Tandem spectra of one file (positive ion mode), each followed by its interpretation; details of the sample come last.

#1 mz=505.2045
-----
[505.204,100%] <C24H34NaO10+ (precursor)>
[461.214,65%] <C23H34NaO8+>
[419.204,13%] <C21H32NaO7+>
[257.151,6%] <C15H22NaO2+>
-----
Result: C24H34NaO10+; most likely C24H34O10 as [M+Na]+. No structure assigned. Likely class: Prenol lipids. Retention time: 6.5 min.

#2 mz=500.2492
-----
[127.039,100%] <C6H7O3+>
[159.117,83%] <C12H15+>
[85.029,77%] <C4H5O2+>
[145.050,50%] <C6H9O4+>
[105.019,40%] <C3H5O4+>
[109.029,38%] <C6H5O2+>
[159.029,36%] <C6H7O5+>
[199.148,33%] <C15H19+>
[97.029,29%] <C5H5O2+>
[217.159,26%] <C15H21O+>
[231.049,25%]
[119.086,23%] <C9H11+>
[157.101,20%] <C12H13+>
[145.101,13%] <C11H13+>
[81.034,12%] <C5H5O+>
[87.008,12%] <C3H3O3+>
[69.034,11%] <C4H5O+>
[99.044,10%] <C5H7O2+>
-----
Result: C24H38NO10+; most likely C24H34O10 as [M+NH4]+. No structure assigned. Retention time: 6.5 min.

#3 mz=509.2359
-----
[509.235,100%] <C24H38NaO10+ (precursor)>
[465.246,23%] <C23H38NaO8+>
[289.052,12%] <C9H14NaO9+>
[335.409,7%]
[491.225,4%] <C24H36NaO9+>
[335.372,4%]
[236.225,2%]
[131.114,2%]
-----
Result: C24H38NaO10+; most likely C24H38O10 as [M+Na]+. No structure assigned. Retention time: 6.5 min.

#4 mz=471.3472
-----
[201.163,100%] <C15H21+>
[219.174,74%] <C15H23O+>
[435.325,56%] <C30H43O2+>
[407.332,52%] <C29H43O+>
[189.164,49%] <C14H21+>
[187.148,36%] <C14H19+>
[175.148,35%] <C13H19+>
[203.179,34%] <C15H23+>
[453.337,30%] <C30H45O3+>
[247.169,30%] <C16H23O2+>
[95.086,28%] <C7H11+>
[235.169,25%] <C15H23O2+>
[191.179,23%] <C14H23+>
[327.232,23%] <C22H31O2+>
[471.347,23%] <C30H47O4+ (precursor)>
[161.132,23%] <C12H17+>
[119.086,22%] <C9H11+>
[109.101,20%] <C8H13+>
-----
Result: C30H47O4+; most likely C30H46O4 as [M+H]+. No structure assigned. Likely class: Prenol lipids. Retention time: 6.6 min.
Structure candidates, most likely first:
CC1(C)CCC2(C(=O)O)CCC3(C)C(=CCC4C5(C)CCC(=O)C(C)(CO)C5CCC43C)C2C1 as [M+H]+, p=8%
C=C(C)C1CCC2(C(=O)O)CCC3(C)C(CCC4C5(C)CCC(=O)C(C)(C)C5C(O)CC43C)C12 as [M+H]+, p=7%
Asiatic Acid, CC1CCC2(C(=O)O)CCC3(C)C(=CCC4C5(C)CC(O)C(O)C(C)(CO)C5CCC43C)C2C1C as [M+H-H2O]+, p=3%
other, p=82%

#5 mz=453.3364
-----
[453.336,100%] <C30H45O3+ (precursor)>
[407.331,61%] <C29H43O+>
[201.164,49%] <C15H21+>
[203.179,43%] <C15H23+>
[187.148,36%] <C14H19+>
[189.164,33%] <C14H21+>
[435.325,28%]
[261.185,22%] <C17H25O2+>
[219.174,19%] <C15H23O+>
[177.163,19%] <C13H21+>
[215.179,19%] <C16H23+>
[95.086,18%] <C7H11+>
[175.148,17%] <C13H19+>
[161.132,17%] <C12H17+>
[159.117,16%] <C12H15+>
[205.158,16%] <C14H21O+>
[389.320,16%] <C29H41+>
[217.159,16%] <C15H21O+>
-----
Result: Composition C30H45O3+; not identified further. Likely class: Prenol lipids. Retention time: 6.6 min.

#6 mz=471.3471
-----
[201.164,100%] <C15H21+>
[219.174,74%] <C15H23O+>
[435.326,59%] <C30H43O2+>
[407.330,51%] <C29H43O+>
[189.164,38%] <C14H21+>
[453.336,37%] <C30H45O3+>
[187.148,31%] <C14H19+>
[247.169,27%] <C16H23O2+>
[327.232,24%] <C22H31O2+>
[175.148,22%] <C13H19+>
[95.086,22%] <C7H11+>
[203.179,21%] <C15H23+>
[191.179,20%] <C14H23+>
[261.185,19%] <C17H25O2+>
[177.164,18%] <C13H21+>
[471.346,18%] <C30H47O4+ (precursor)>
[109.102,18%] <C8H13+>
[213.163,17%] <C16H21+>
-----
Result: C30H47O4+; most likely C30H46O4 as [M+H]+. No structure assigned. Retention time: 6.6 min.
Structure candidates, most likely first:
CC1(C)CCC2(C(=O)O)CCC3(C)C(=CCC4C5(C)CCC(=O)C(C)(CO)C5CCC43C)C2C1 as [M+H]+, p=8%
C=C(C)C1CCC2(C(=O)O)CCC3(C)C(CCC4C5(C)CCC(=O)C(C)(C)C5C(O)CC43C)C12 as [M+H]+, p=7%
Asiatic Acid, CC1CCC2(C(=O)O)CCC3(C)C(=CCC4C5(C)CC(O)C(O)C(C)(CO)C5CCC43C)C2C1C as [M+H-H2O]+, p=3%
other, p=82%

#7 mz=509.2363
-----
[509.235,100%] <C24H38NaO10+ (precursor)>
[289.053,76%] <C9H14NaO9+>
[465.246,37%] <C23H38NaO8+>
[287.037,8%] <C9H12NaO9+>
[423.234,5%]
[245.062,5%] <C8H14NaO7+>
[334.244,4%]
[404.327,3%]
[180.918,2%]
-----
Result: C24H38NaO10+; most likely C24H38O10 as [M+Na]+. No structure assigned. Retention time: 6.6 min.

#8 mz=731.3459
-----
[605.242,100%] <C32H34FN4O7+>
[645.272,67%] <C35H38FN4O7+>
[731.343,28%] <C40H48FN4O8+ (precursor)>
[363.089,18%] <C19H12FN4O3+>
[347.094,15%]
[713.336,13%] <C40H46FN4O7+>
[335.407,12%]
[493.155,8%]
[335.371,7%]
[593.239,5%] <C31H34FN4O7+>
[516.000,5%]
[708.112,5%]
[385.029,4%]
[166.017,4%]
[59.941,3%]
-----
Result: C40H48FN4O8+ fits the precursor and fragments; [M+H]+ of C40H47FN4O8. Structure not assigned. Retention time: 6.6 min.

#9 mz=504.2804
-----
[203.179,100%] <C15H23+>
[127.039,34%] <C6H7O3+>
[85.029,30%] <C4H5O2+>
[119.086,29%] <C9H11+>
[147.117,29%] <C11H15+>
[105.019,21%] <C3H5O4+>
[145.049,17%] <C6H9O4+>
[95.086,16%] <C7H11+>
[123.117,15%] <C9H15+>
[109.029,15%] <C6H5O2+>
[105.070,15%] <C8H9+>
[133.101,15%] <C10H13+>
[97.029,12%] <C5H5O2+>
[161.132,12%] <C12H17+>
[109.101,11%] <C8H13+>
[159.029,11%] <C6H7O5+>
[221.190,9%] <C15H25O+>
[81.070,9%] <C6H9+>
-----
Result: C24H42NO10+; most likely C24H38O10 as [M+NH4]+. No structure assigned. Likely class: Prenol lipids. Retention time: 6.6 min.

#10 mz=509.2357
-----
[509.235,100%] <C24H38NaO10+ (precursor)>
[465.245,52%] <C23H38NaO8+>
[289.052,12%] <C9H14NaO9+>
[423.235,8%] <C21H36NaO7+>
[261.182,2%]
[287.038,2%]
[491.224,2%]
-----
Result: C24H38NaO10+; most likely C24H38O10 as [M+Na]+. No structure assigned. Retention time: 6.6 min.

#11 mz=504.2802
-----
[203.179,100%] <C15H23+>
[127.039,33%] <C6H7O3+>
[85.029,31%] <C4H5O2+>
[119.086,28%] <C9H11+>
[147.117,26%] <C11H15+>
[105.018,22%] <C3H5O4+>
[123.117,16%] <C9H15+>
[145.049,16%] <C6H9O4+>
[105.070,14%] <C8H9+>
[95.086,13%] <C7H11+>
[133.101,13%] <C10H13+>
[109.029,13%] <C6H5O2+>
[161.132,12%] <C12H17+>
[97.029,12%] <C5H5O2+>
[109.101,11%] <C8H13+>
[221.190,10%] <C15H25O+>
[81.070,9%] <C6H9+>
[231.050,8%] <C9H11O7+>
-----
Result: C24H42NO10+; most likely C24H38O10 as [M+NH4]+. No structure assigned. Likely class: Prenol lipids. Retention time: 6.6 min.

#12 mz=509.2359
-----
[509.235,100%] <C24H38NaO10+ (precursor)>
[465.245,40%] <C23H38NaO8+>
[289.053,28%] <C9H14NaO9+>
[423.234,6%]
[491.226,5%] <C24H36NaO9+>
[447.238,3%]
[287.036,2%]
[245.064,2%] <C8H14NaO7+>
[236.122,2%]
[81.109,2%]
-----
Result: C24H38NaO10+; most likely C24H38O10 as [M+Na]+. No structure assigned. Retention time: 6.7 min.

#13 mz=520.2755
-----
[127.039,100%] <C6H7O3+>
[85.029,80%] <C4H5O2+>
[109.029,63%] <C6H5O2+>
[161.133,45%] <C12H17+>
[203.179,43%] <C15H23+>
[145.101,42%] <C11H13+>
[81.034,39%] <C5H5O+>
[69.034,39%] <C4H5O+>
[105.018,39%] <C3H5O4+>
[95.086,38%] <C7H11+>
[147.117,38%] <C11H15+>
[159.117,37%] <C12H15+>
[159.029,35%] <C6H7O5+>
[107.086,32%] <C8H11+>
[119.086,32%] <C9H11+>
[105.070,31%] <C8H9+>
[135.117,29%] <C10H15+>
[201.164,27%] <C15H21+>
-----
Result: C24H42NO11+; most likely C24H38O11 as [M+NH4]+. No structure assigned. Retention time: 6.7 min.

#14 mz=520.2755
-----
[127.039,100%] <C6H7O3+>
[85.029,79%] <C4H5O2+>
[109.029,62%] <C6H5O2+>
[203.179,46%] <C15H23+>
[145.101,44%] <C11H13+>
[159.117,43%] <C12H15+>
[161.132,41%] <C12H17+>
[147.117,39%] <C11H15+>
[159.029,39%] <C6H7O5+>
[105.018,38%] <C3H5O4+>
[81.034,36%] <C5H5O+>
[105.070,34%] <C8H9+>
[69.034,34%] <C4H5O+>
[95.086,33%] <C7H11+>
[135.117,31%] <C10H15+>
[119.086,30%] <C9H11+>
[107.086,28%] <C8H11+>
[201.164,28%] <C15H21+>
-----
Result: C24H42NO11+; most likely C24H38O11 as [M+NH4]+. No structure assigned. Retention time: 6.7 min.

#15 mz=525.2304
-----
[259.167,100%] <C15H24NaO2+>
[289.053,70%] <C9H14NaO9+>
[507.219,61%] <C24H36NaO10+>
[463.230,50%] <C23H36NaO8+>
[271.042,43%] <C9H12NaO8+>
[287.038,31%] <C9H12NaO9+>
[525.232,28%] <C24H38NaO11+ (precursor)>
[141.052,22%] <C5H10NaO3+>
[243.047,19%] <C8H12NaO7+>
[421.218,18%]
[439.196,18%] <C22H31O9+>
[185.042,17%] <C6H10NaO5+>
[481.237,13%]
[127.000,12%] <C3H4NaO4+>
[153.015,11%] <C5H6NaO4+>
[227.052,9%] <C8H12NaO6+>
[119.085,9%] <C9H11+>
[169.048,9%] <C6H10NaO4+>
-----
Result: C24H38NaO11+; most likely C24H38O11 as [M+Na]+. No structure assigned. Retention time: 6.7 min.

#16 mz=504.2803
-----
[221.190,100%] <C15H25O+>
[203.179,54%] <C15H23+>
[119.086,46%] <C9H11+>
[127.112,23%] <C8H15O+>
[135.117,17%] <C10H15+>
[105.070,12%] <C8H9+>
[133.101,10%] <C10H13+>
[147.117,8%] <C11H15+>
[109.101,8%] <C8H13+>
[81.070,7%] <C6H9+>
[71.050,6%] <C4H7O+>
[95.086,3%]
[149.133,3%]
-----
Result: C24H42NO10+; most likely C24H38O10 as [M+NH4]+. No structure assigned. Retention time: 6.7 min.

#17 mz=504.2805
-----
[221.190,100%] <C15H25O+>
[203.179,51%] <C15H23+>
[119.086,38%] <C9H11+>
[127.112,20%] <C8H15O+>
[135.117,13%] <C10H15+>
[105.070,9%] <C8H9+>
[133.101,9%] <C10H13+>
[147.117,8%] <C11H15+>
[81.070,7%] <C6H9+>
[109.101,7%] <C8H13+>
[71.050,5%] <C4H7O+>
[149.133,3%]
[95.086,3%]
-----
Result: C24H42NO10+; most likely C24H38O10 as [M+NH4]+. No structure assigned. Retention time: 6.7 min.

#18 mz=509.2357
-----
[509.236,100%] <C24H38NaO10+ (precursor)>
[465.246,32%] <C23H38NaO8+>
[289.053,19%] <C9H14NaO9+>
[423.239,4%] <C23H35O7+>
[245.063,3%] <C8H14NaO7+>
[261.183,2%] <C15H26NaO2+>
[289.023,1%]
[491.224,1%] <C24H36NaO9+>
[405.222,1%]
[359.161,1%]
-----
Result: C24H38NaO10+; most likely C24H38O10 as [M+Na]+. No structure assigned. Retention time: 6.8 min.

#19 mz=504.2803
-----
[203.179,100%] <C15H23+>
[221.190,84%] <C15H25O+>
[119.086,53%] <C9H11+>
[147.117,19%] <C11H15+>
[105.070,18%] <C8H9+>
[127.112,14%] <C8H15O+>
[105.019,13%] <C3H5O4+>
[133.101,13%] <C10H13+>
[81.070,12%] <C6H9+>
[127.039,11%] <C6H7O3+>
[109.101,10%] <C8H13+>
[95.086,10%] <C7H11+>
[135.117,10%] <C10H15+>
[161.132,9%] <C12H17+>
[123.117,8%] <C9H15+>
[85.029,8%] <C4H5O2+>
[107.086,8%] <C8H11+>
[231.049,7%] <C9H11O7+>
-----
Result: C24H42NO10+; most likely C24H38O10 as [M+NH4]+. No structure assigned. Retention time: 6.8 min.

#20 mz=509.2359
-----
[289.053,100%] <C9H14NaO9+>
[509.235,77%] <C24H38NaO10+ (precursor)>
[465.246,10%] <C23H38NaO8+>
[245.063,8%] <C8H14NaO7+>
[287.037,5%] <C9H12NaO9+>
-----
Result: C24H38NaO10+; most likely C24H38O10 as [M+Na]+. No structure assigned. Retention time: 6.8 min.

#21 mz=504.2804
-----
[203.179,100%] <C15H23+>
[119.086,52%] <C9H11+>
[105.019,33%] <C3H5O4+>
[147.117,23%] <C11H15+>
[105.070,20%] <C8H9+>
[127.039,17%] <C6H7O3+>
[133.101,15%] <C10H13+>
[109.101,13%] <C8H13+>
[123.117,13%] <C9H15+>
[221.190,13%] <C15H25O+>
[161.132,12%] <C12H17+>
[85.029,12%] <C4H5O2+>
[95.086,11%] <C7H11+>
[145.050,10%] <C6H9O4+>
[81.070,8%] <C6H9+>
[163.148,8%] <C12H19+>
[231.051,8%] <C9H11O7+>
[107.086,6%] <C8H11+>
-----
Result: C24H42NO10+; most likely C24H38O10 as [M+NH4]+. No structure assigned. Likely class: Prenol lipids. Retention time: 6.8 min.

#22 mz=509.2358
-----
[509.236,100%] <C24H38NaO10+ (precursor)>
[289.053,60%] <C9H14NaO9+>
[465.245,16%] <C23H38NaO8+>
[491.225,9%] <C24H36NaO9+>
[287.036,6%]
[245.063,5%] <C8H14NaO7+>
[447.235,3%] <C23H36NaO7+>
[423.234,2%]
-----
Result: C24H38NaO10+; most likely C24H38O10 as [M+Na]+. No structure assigned. Retention time: 6.8 min.

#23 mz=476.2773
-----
[335.258,100%] <C21H35O3+>
[62.061,21%] <C2H8NO+>
[261.222,15%] <C18H29O+>
[304.262,9%]
[81.071,8%] <C6H9+>
[243.211,7%] <C18H27+>
[458.265,6%]
[119.086,5%] <C9H11+>
[107.085,5%] <C8H11+>
[100.117,4%]
[91.981,4%]
-----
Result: Lipid: LPE 18:3 (C23H42NO7P, [M+H]+). Retention time: 6.9 min.

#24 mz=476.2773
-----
[335.258,100%] <C21H35O3+>
[62.061,17%] <C2H8NO+>
[261.221,12%] <C18H29O+>
[304.264,8%] <C20H34NO+>
[317.248,7%] <C21H33O2+>
[95.086,6%] <C7H11+>
[243.210,6%] <C18H27+>
[458.266,6%] <C23H41NO6P+>
[476.278,6%] <C23H43NO7P+ (precursor)>
[109.101,5%] <C8H13+>
[415.224,4%] <C21H36O6P+>
[81.071,4%] <C6H9+>
[119.086,4%]
[145.102,3%]
[67.055,3%]
[107.085,3%]
[135.117,3%]
[163.148,3%]
-----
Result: LPE 18:3, C23H42NO7P, [M+H]+; lysophosphatidylethanolamine by its class-specific fragments. The chain is known only by its carbons and double bonds. Retention time: 7.0 min.

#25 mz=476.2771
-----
[335.258,100%] <C21H35O3+>
[62.061,44%] <C2H8NO+>
[261.221,31%] <C18H29O+>
[304.262,15%]
[476.278,9%] <C23H43NO7P+ (precursor)>
[317.248,9%] <C21H33O2+>
[243.210,9%] <C18H27+>
[81.070,7%] <C6H9+>
[216.064,7%] <C5H15NO6P+>
[412.095,7%]
[234.121,6%]
[95.086,6%] <C7H11+>
[98.999,6%]
[296.272,6%]
[114.857,6%]
-----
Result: Fragments are those of a lysophosphatidylethanolamine. Mass fits LPE 18:3, C23H42NO7P, as [M+H]+. Retention time: 7.1 min.

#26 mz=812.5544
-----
[313.273,100%] <C19H37O3+>
[551.503,45%] <C35H67O4+>
[239.237,14%] <C16H31O+>
[539.292,9%]
[184.074,6%]
[95.086,5%] <C7H11+>
[465.254,4%]
[57.071,4%] <C4H9+>
[109.102,4%]
[191.000,3%]
-----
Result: sulfoquinovosyldiacylglycerol; SQDG 16:0_16:0; C41H78O12S; [M+NH4]+. The spectrum gives chain length, not branching or attachment site. Retention time: 7.1 min.

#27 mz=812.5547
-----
[313.273,100%] <C19H37O3+>
[551.502,40%]
[239.237,15%] <C16H31O+>
[539.289,10%] <C25H47O10S+>
[95.086,5%] <C7H11+>
[71.086,5%] <C5H11+>
[184.073,5%]
[465.252,4%] <C22H41O8S+>
[85.101,4%]
[109.101,4%]
-----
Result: Lipid: SQDG 16:0_16:0 (C41H78O12S, [M+NH4]+). Retention time: 7.2 min.

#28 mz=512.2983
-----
[337.273,100%] <C21H37O3+>
[180.138,54%] <C11H18NO+>
[229.143,32%] <C12H21O4+>
[352.152,31%] <C14H27NO7P+>
[334.141,29%]
[62.061,27%] <C2H8NO+>
[168.175,22%] <C11H22N+>
[198.149,20%] <C11H20NO2+>
[109.101,17%] <C8H13+>
[460.284,11%]
[478.292,11%]
[371.279,10%] <C21H39O5+>
[278.115,9%] <C11H21NO5P+>
[67.055,8%] <C5H7+>
[306.279,8%] <C20H36NO+>
[155.010,8%] <C3H8O5P+>
[254.173,7%]
[243.159,7%] <C13H23O4+>
-----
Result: C23H47NO9P+; most likely C23H46NO9P as [M+H]+. No structure assigned. Likely class: Glycerophospholipids. Retention time: 7.3 min.

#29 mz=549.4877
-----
[549.487,100%] <C35H65O4+ (precursor)>
[83.086,36%] <C6H11+>
[57.071,35%] <C4H9+>
[97.102,35%] <C7H13+>
[71.086,32%] <C5H11+>
[69.071,26%] <C5H9+>
[95.086,19%] <C7H11+>
[85.102,19%] <C6H13+>
[111.117,16%] <C8H15+>
[81.070,13%] <C6H9+>
[109.101,13%] <C8H13+>
[239.237,13%] <C16H31O+>
[55.055,9%] <C4H7+>
[135.081,7%] <C9H11O+>
[123.117,6%] <C9H15+>
[67.055,6%] <C5H7+>
[207.099,6%]
[125.133,5%] <C9H17+>
-----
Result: Composition C35H65O4+; not identified further. Retention time: 7.4 min.

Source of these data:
Species: Paeonia
MS platform: Orbitrap Fusion
Setting: botanical garden, adult live plants
Material: leaf
Data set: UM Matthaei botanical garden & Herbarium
Keywords: Plant peptides
Accession: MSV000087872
